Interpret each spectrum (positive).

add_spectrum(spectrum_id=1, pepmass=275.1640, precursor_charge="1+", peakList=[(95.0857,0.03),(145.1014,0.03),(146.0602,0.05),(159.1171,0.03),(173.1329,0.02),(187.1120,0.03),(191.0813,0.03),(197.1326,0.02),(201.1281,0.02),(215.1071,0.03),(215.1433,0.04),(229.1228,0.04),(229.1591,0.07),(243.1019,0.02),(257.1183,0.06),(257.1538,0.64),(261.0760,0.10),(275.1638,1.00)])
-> Ion formula C17H23O3+; adduct and structure open. Observed at 966 s.
Assigned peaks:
275.1638: C17H23O3+ precursor
257.1538: C17H21O2+
229.1591: C16H21O+
229.1228: C15H17O2+
215.1433: C15H19O+
215.1071: C14H15O2+
187.1120: C13H15O+
159.1171: C12H15+
145.1014: C11H13+
95.0857: C7H11+

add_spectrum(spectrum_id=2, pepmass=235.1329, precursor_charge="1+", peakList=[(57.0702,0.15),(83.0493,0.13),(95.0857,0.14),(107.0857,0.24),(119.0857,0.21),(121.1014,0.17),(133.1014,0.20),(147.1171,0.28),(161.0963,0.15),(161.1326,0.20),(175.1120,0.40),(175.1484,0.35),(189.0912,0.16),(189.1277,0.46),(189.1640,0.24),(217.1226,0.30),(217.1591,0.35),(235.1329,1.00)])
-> Ion formula C14H19O3+; adduct and structure open. Observed at 972 s.
Assigned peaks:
235.1329: C14H19O3+ precursor
217.1226: C14H17O2+
189.1277: C13H17O+
189.0912: C12H13O2+
175.1120: C12H15O+
161.1326: C12H17+
161.0963: C11H13O+
147.1171: C11H15+
133.1014: C10H13+
121.1014: C9H13+
119.0857: C9H11+
107.0857: C8H11+
95.0857: C7H11+
83.0493: C5H7O+
57.0702: C4H9+

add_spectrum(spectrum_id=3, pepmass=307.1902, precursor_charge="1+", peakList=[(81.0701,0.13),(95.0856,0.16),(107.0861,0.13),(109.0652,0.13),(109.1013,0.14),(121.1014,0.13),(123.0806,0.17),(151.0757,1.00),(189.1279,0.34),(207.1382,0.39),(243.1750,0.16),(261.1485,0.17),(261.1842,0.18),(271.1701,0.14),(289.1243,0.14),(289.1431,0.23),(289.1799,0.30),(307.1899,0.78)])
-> Ion formula C18H27O4+; adduct and structure open. Observed at 962 s.
Assigned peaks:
307.1899: C18H27O4+ precursor
289.1799: C18H25O3+
271.1701: C18H23O2+
261.1842: C17H25O2+
261.1485: C16H21O3+
243.1750: C17H23O+
207.1382: C13H19O2+
189.1279: C13H17O+
151.0757: C9H11O2+
123.0806: C8H11O+
121.1014: C9H13+
109.1013: C8H13+
109.0652: C7H9O+
107.0861: C8H11+
95.0856: C7H11+
81.0701: C6H9+

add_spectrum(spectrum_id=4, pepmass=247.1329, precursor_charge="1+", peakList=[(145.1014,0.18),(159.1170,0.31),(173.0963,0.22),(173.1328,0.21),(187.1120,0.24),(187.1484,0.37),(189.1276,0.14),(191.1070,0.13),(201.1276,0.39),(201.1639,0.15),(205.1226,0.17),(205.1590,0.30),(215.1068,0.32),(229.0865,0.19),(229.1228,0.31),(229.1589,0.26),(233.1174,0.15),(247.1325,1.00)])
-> Ion formula C15H19O3+; adduct and structure open. Observed at 968 s.
Assigned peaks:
247.1325: C15H19O3+ precursor
233.1174: C14H17O3+
229.1228: C15H17O2+
215.1068: C14H15O2+
205.1226: C13H17O2+
201.1276: C14H17O+
191.1070: C12H15O2+
189.1276: C13H17O+
187.1120: C13H15O+
173.1328: C13H17+
173.0963: C12H13O+
159.1170: C12H15+
145.1014: C11H13+

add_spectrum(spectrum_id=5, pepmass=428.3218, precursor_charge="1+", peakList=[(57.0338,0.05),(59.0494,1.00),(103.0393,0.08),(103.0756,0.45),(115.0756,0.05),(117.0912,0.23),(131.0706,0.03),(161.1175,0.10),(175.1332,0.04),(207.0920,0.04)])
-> Ion C20H46NO8+, likely [M+NH4]+ of C20H42O8; structure open. Observed at 970 s.
Assigned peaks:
175.1332: C9H19O3+
161.1175: C8H17O3+
117.0912: C6H13O2+
115.0756: C6H11O2+
103.0756: C5H11O2+
103.0393: C4H7O3+
59.0494: C3H7O+
57.0338: C3H5O+
Chance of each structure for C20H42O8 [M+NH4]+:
CC(O)COC(C)COC(C)COC(C)COC(C)COC(C)COCCO (in silico): 13%
CC(CO)OCC(C)OCC(C)OCC(C)OCC(C)OCC(C)OCCO (in silico): 4%
other: 83%

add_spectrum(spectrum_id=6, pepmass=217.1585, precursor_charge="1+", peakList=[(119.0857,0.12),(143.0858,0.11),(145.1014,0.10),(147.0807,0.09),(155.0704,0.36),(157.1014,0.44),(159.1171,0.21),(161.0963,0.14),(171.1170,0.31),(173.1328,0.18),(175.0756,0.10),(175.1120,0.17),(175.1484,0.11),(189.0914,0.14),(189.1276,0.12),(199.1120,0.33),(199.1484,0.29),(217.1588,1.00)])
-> Ion formula C15H21O+; adduct and structure open. Observed at 984 s.
Assigned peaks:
217.1588: C15H21O+ precursor
199.1484: C15H19+
189.1276: C13H17O+
175.1484: C13H19+
175.1120: C12H15O+
173.1328: C13H17+
171.1170: C13H15+
161.0963: C11H13O+
159.1171: C12H15+
157.1014: C12H13+
147.0807: C10H11O+
145.1014: C11H13+
143.0858: C11H11+
119.0857: C9H11+

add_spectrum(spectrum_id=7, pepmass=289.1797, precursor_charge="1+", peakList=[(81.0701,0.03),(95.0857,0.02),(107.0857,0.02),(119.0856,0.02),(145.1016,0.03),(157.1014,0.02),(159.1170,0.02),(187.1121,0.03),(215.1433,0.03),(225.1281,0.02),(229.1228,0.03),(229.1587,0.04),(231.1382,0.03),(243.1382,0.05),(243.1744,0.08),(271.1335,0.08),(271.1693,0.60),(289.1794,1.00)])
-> Ion formula C18H25O3+; adduct and structure open. Observed at 983 s.
Assigned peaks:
289.1794: C18H25O3+ precursor
271.1693: C18H23O2+
243.1744: C17H23O+
243.1382: C16H19O2+
231.1382: C15H19O2+
229.1587: C16H21O+
229.1228: C15H17O2+
215.1433: C15H19O+
187.1121: C13H15O+
145.1016: C11H13+
81.0701: C6H9+

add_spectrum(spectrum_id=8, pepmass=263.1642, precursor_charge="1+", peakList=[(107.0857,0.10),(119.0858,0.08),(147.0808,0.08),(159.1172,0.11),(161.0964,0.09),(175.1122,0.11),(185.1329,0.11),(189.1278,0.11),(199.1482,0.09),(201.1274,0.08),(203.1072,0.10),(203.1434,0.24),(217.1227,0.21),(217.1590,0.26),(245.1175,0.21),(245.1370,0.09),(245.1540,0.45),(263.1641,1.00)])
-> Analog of parthenolide (C=C1C(=O)OC2C1CCC(C)=CCCC1(C)OC21); mass difference +14.0157, +CH2. Formula C16H22O3, [M+H]+. Treat the relationship as a lead only. Observed at 962 s.
Assigned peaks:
263.1641: C16H23O3+ precursor
245.1540: C16H21O2+
217.1590: C15H21O+
217.1227: C14H17O2+
203.1434: C14H19O+
203.1072: C13H15O2+
199.1482: C15H19+
189.1278: C13H17O+
185.1329: C14H17+
175.1122: C12H15O+
161.0964: C11H13O+
159.1172: C12H15+
147.0808: C10H11O+
119.0858: C9H11+
107.0857: C8H11+

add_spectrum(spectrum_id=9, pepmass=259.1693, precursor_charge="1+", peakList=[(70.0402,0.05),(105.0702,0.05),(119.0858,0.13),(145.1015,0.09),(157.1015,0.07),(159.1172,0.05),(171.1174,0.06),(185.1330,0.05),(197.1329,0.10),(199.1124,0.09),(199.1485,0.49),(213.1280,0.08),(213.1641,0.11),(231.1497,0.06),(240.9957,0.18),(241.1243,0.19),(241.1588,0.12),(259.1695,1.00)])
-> Ion formula C17H23O2+; adduct and structure open. Observed at 962 s.
Assigned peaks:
259.1695: C17H23O2+ precursor
241.1588: C17H21O+
213.1641: C16H21+
213.1280: C15H17O+
199.1485: C15H19+
199.1124: C14H15O+
197.1329: C15H17+
185.1330: C14H17+
171.1174: C13H15+
159.1172: C12H15+
157.1015: C12H13+
145.1015: C11H13+
119.0858: C9H11+
105.0702: C8H9+

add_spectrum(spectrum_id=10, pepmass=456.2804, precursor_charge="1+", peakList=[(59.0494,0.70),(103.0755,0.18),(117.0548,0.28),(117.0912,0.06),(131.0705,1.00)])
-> Ion C20H42NO10+, likely [M+NH4]+ of C20H38O10; structure open. Observed at 977 s.
Assigned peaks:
131.0705: C6H11O3+
117.0912: C6H13O2+
117.0548: C5H9O3+
103.0755: C5H11O2+
59.0494: C3H7O+

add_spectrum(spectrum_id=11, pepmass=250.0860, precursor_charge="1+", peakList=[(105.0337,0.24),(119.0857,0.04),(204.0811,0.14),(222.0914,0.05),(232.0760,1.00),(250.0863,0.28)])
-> Ion C16H12NO2+, likely [M+H]+ of C16H11NO2; structure open. Observed at 979 s.
Assigned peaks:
250.0863: C16H12NO2+ precursor
232.0760: C16H10NO+
222.0914: C15H12NO+
204.0811: C15H10N+
105.0337: C7H5O+
Chance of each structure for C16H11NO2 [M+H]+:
2-Cyano-3,3-diphenylacrylic acid, N#CC(C(=O)O)=C(c1ccccc1)c1ccccc1: 41%
other: 59%

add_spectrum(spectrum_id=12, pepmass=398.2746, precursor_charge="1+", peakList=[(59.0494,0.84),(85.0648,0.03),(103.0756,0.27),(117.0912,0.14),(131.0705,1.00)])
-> Ion C18H40NO8+, likely [M+NH4]+ of C18H36O8; structure open. Observed at 969 s.
Assigned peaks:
131.0705: C6H11O3+
117.0912: C6H13O2+
103.0756: C5H11O2+
59.0494: C3H7O+
Chance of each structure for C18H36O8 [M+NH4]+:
CC(O)COC(C)COC(C)COC(C)COC(C)COC(C)C(=O)O (in silico): 20%
CC(O)COC(C)COC(C)COC(C)C(=O)OC(C)COC(C)CO: 3%
other: 77%

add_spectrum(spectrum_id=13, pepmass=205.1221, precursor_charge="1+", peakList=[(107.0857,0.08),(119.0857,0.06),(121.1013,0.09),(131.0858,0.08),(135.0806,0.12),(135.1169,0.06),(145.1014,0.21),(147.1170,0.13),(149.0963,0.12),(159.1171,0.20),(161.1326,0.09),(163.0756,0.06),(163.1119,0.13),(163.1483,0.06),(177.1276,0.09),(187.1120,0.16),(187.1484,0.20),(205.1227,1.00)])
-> Ion formula C13H17O2+; adduct and structure open. Observed at 985 s.
Assigned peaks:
205.1227: C13H17O2+ precursor
187.1120: C13H15O+
177.1276: C12H17O+
163.1119: C11H15O+
163.0756: C10H11O2+
161.1326: C12H17+
159.1171: C12H15+
149.0963: C10H13O+
147.1170: C11H15+
145.1014: C11H13+
135.1169: C10H15+
135.0806: C9H11O+
131.0858: C10H11+
121.1013: C9H13+
119.0857: C9H11+
107.0857: C8H11+

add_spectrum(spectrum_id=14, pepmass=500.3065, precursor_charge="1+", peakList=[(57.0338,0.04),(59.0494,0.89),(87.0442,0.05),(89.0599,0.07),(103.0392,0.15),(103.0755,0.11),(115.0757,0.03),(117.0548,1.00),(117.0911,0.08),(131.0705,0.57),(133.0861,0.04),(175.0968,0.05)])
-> Ion C22H46NO11+, likely [M+NH4]+ of C22H42O11; structure open. Observed at 982 s.
Assigned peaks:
175.0968: C8H15O4+
131.0705: C6H11O3+
117.0911: C6H13O2+
117.0548: C5H9O3+
103.0755: C5H11O2+
103.0392: C4H7O3+
89.0599: C4H9O2+
87.0442: C4H7O2+
59.0494: C3H7O+
57.0338: C3H5O+

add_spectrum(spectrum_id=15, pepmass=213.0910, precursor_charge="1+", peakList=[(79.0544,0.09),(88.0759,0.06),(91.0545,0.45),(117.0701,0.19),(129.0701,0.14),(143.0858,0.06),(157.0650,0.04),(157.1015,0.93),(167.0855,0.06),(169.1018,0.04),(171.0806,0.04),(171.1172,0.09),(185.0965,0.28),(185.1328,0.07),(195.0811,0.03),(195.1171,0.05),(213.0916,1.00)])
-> Ion formula C14H13O2+; adduct and structure open. Observed at 962 s.
Assigned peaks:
213.0916: C14H13O2+ precursor
185.0965: C13H13O+
171.0806: C12H11O+
167.0855: C13H11+
157.1015: C12H13+
143.0858: C11H11+
129.0701: C10H9+
117.0701: C9H9+
91.0545: C7H7+
79.0544: C6H7+

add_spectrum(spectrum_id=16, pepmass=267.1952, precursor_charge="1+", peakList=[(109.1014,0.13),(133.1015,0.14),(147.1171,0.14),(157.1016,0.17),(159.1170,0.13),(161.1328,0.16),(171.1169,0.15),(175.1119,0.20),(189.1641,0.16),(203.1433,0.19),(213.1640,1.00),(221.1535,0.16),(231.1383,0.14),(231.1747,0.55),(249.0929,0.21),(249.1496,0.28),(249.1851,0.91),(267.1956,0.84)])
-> Ion formula C16H27O3+; adduct and structure open. Observed at 967 s.
Assigned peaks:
267.1956: C16H27O3+ precursor
249.1851: C16H25O2+
231.1747: C16H23O+
221.1535: C14H21O2+
213.1640: C16H21+
203.1433: C14H19O+
189.1641: C14H21+
171.1169: C13H15+
161.1328: C12H17+
147.1171: C11H15+
133.1015: C10H13+
109.1014: C8H13+

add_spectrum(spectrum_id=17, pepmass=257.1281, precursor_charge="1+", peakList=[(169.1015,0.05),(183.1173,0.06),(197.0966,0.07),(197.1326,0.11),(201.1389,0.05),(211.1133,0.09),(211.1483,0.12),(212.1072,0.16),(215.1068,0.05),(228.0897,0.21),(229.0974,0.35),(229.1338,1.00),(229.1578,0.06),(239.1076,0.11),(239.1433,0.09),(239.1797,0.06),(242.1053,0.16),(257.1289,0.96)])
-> Ion formula C15H17N2O2+; adduct and structure open. Observed at 961 s.
Assigned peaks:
257.1289: C15H17N2O2+ precursor
242.1053: C14H14N2O2+•
229.1338: C14H17N2O+
229.0974: C13H13N2O2+
228.0897: C13H12N2O2+•
215.1068: C14H15O2+
212.1072: C14H14NO+
201.1389: C13H17N2+
197.0966: C14H13O+
183.1173: C14H15+
169.1015: C13H13+

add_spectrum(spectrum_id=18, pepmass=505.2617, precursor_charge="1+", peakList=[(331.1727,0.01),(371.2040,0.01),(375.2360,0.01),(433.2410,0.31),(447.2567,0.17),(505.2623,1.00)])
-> Ion C22H42NaO11+, likely [M+Na]+ of C22H42O11; structure open. Observed at 983 s.
Assigned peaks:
505.2623: C22H42NaO11+ precursor
447.2567: C20H40NaO9+
433.2410: C19H38NaO9+
Chance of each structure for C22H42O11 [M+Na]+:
C=CCOCCOCCOCCOCCOCCOCCOCCOCCOCCC(=O)O: 42%
CCCCCC(=O)OCCOCCOCCOCCOCCOCCOCCOCC(=O)O: 17%
O=C(O)CCOCCOCCOCCOCCOCCOCCOCCOC1CCCCO1: 8%
other: 33%

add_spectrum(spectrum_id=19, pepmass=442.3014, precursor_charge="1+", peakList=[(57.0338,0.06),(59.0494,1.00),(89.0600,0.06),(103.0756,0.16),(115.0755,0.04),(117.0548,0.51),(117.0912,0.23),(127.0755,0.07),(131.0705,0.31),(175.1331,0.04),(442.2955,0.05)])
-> Ion C20H44NO9+, likely [M+NH4]+ of C20H40O9; structure open. Observed at 969 s.
Assigned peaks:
131.0705: C6H11O3+
127.0755: C7H11O2+
117.0912: C6H13O2+
117.0548: C5H9O3+
115.0755: C6H11O2+
103.0756: C5H11O2+
89.0600: C4H9O2+
59.0494: C3H7O+
57.0338: C3H5O+

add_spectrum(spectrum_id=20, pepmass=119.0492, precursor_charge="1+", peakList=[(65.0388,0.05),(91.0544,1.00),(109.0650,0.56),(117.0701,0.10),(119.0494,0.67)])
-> Ion formula C8H7O+; adduct and structure open. Observed at 982 s.
Assigned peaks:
119.0494: C8H7O+ precursor
91.0544: C7H7+
65.0388: C5H5+

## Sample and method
Instrument: Q Exactive HF
Material: river surface water
Method: LC-HRMS Q Exactive HF, positive mode
Setting: river, Luxembourg monitoring
Extract: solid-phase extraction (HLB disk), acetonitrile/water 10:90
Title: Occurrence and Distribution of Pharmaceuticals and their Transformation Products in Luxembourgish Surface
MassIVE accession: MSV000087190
